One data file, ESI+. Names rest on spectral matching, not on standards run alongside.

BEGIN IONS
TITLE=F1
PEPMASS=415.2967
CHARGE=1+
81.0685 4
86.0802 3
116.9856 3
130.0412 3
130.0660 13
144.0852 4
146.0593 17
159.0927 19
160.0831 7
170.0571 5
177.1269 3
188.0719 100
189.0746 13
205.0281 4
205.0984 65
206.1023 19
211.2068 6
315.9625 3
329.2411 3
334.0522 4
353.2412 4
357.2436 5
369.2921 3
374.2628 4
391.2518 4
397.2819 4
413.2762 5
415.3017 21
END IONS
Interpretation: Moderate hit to Trp-C14:0, CCCCCCCCCCCCCC(=O)NC(Cc1c[nH]c2ccccc12)C(=O)O; C25H38N2O3 as [M+H]+. The formula is firmer than the structure. Branching and double-bond position are not determined by this spectrum. Retention 6.6 min.
Annotated peaks: 81.0685 C6H9+; 130.0660 C9H8N+; 146.0593 C9H8NO+; 159.0927 C10H11N2+; 188.0719 C11H10NO2+; 205.0984 C11H13N2O2+; 211.2068 C14H27O+; 369.2921 C24H37N2O+ loss of CH2O2

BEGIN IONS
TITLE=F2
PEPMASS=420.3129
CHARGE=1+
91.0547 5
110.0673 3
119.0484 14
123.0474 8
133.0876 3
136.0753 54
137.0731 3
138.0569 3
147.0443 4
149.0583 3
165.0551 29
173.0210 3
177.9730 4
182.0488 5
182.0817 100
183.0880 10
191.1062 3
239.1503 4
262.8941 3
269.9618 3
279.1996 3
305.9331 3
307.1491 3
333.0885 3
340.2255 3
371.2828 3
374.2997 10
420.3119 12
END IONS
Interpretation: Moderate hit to Tyr-C16:0, CCCCCCCCCCCCCCCC(=O)NC(Cc1ccc(O)cc1)C(=O)O; C25H41NO4 as [M+H]+. The formula is firmer than the structure. Chain isomers are possible. Retention 6.7 min.
Annotated peaks: 91.0547 C7H7+; 119.0484 C8H7O+; 136.0753 C8H10NO+; 147.0443 C9H7O2+; 165.0551 C9H9O3+; 182.0817 C9H12NO3+; 420.3119 C25H42NO4+ precursor

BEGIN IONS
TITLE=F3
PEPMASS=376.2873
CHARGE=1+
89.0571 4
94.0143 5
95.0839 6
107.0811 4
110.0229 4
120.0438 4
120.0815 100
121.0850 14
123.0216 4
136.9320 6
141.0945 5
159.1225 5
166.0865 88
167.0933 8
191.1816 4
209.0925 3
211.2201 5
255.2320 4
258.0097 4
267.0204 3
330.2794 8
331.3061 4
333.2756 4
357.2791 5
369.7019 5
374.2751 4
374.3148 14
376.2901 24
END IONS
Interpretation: Level 3: C23H37NO3 | [M+H]+ | N-Tetradecanoylphenylalanine or isomer | CCCCCCCCCCCCCC(=O)NC(Cc1ccccc1)C(=O)O The spectrum does not place double bonds or branches. Retention 6.9 min.
Annotated peaks: 120.0815 C8H10N+; 166.0865 C9H12NO2+

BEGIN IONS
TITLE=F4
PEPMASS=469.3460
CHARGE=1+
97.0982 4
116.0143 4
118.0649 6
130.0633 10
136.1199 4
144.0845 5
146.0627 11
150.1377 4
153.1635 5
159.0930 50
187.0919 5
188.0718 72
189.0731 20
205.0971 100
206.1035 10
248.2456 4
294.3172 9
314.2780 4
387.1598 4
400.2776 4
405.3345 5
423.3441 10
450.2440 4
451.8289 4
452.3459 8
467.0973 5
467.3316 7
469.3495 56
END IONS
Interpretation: [M+H]+ of C29H44N2O3. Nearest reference: FA 18:1 amide of tryptophan; the fit is partial. Double-bond position and branching are not determined. Class: N-acyl amide. Retention 7.3 min.
Annotated peaks: 118.0649 C8H8N+; 159.0930 C10H11N2+; 188.0718 C11H10NO2+; 205.0971 C11H13N2O2+

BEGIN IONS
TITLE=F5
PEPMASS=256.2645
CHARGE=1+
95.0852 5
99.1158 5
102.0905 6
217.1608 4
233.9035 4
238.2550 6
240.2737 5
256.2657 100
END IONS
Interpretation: Composition C16H34NO+; not identified further. Retention 7.7 min.
Annotated peaks: 95.0852 C7H11+ loss of C9H23NO; 99.1158 C7H15+ loss of C9H19NO; 102.0905 C5H12NO+ loss of C11H22; 238.2550 C16H32N+ loss of H2O; 256.2657 C16H34NO+ precursor
Chance of each structure for C16H33NO [M+H]+: N,N-dimethyltetradecanamide, CCCCCCCCCCCCCC(=O)N(C)C: 0.07; not listed: 0.93

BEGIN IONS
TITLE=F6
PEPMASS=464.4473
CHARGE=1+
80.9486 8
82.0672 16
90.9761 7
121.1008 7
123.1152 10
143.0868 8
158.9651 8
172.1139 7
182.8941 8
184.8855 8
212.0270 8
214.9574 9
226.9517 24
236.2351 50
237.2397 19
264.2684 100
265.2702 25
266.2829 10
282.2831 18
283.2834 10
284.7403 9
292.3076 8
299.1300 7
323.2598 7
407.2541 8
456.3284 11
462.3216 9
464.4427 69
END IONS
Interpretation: Best ion formula, uncertain: C30H58NO2+. Retention 8.7 min.
Annotated peaks: 121.1008 C9H13+; 143.0868 C11H11+; 236.2351 C16H30N+; 264.2684 C18H34N+; 266.2829 C18H36N+ loss of C12H22O2; 464.4427 C30H58NO2+ precursor

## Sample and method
Source: Homo sapiens
Acquired on: impact
Clinical group: healthy
Time: day 2
Method: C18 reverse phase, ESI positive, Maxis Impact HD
Material: feces
Extract: ethanol-water (9:1)
Title: Malawi Legume Study
Tags: Stool, metabolomics
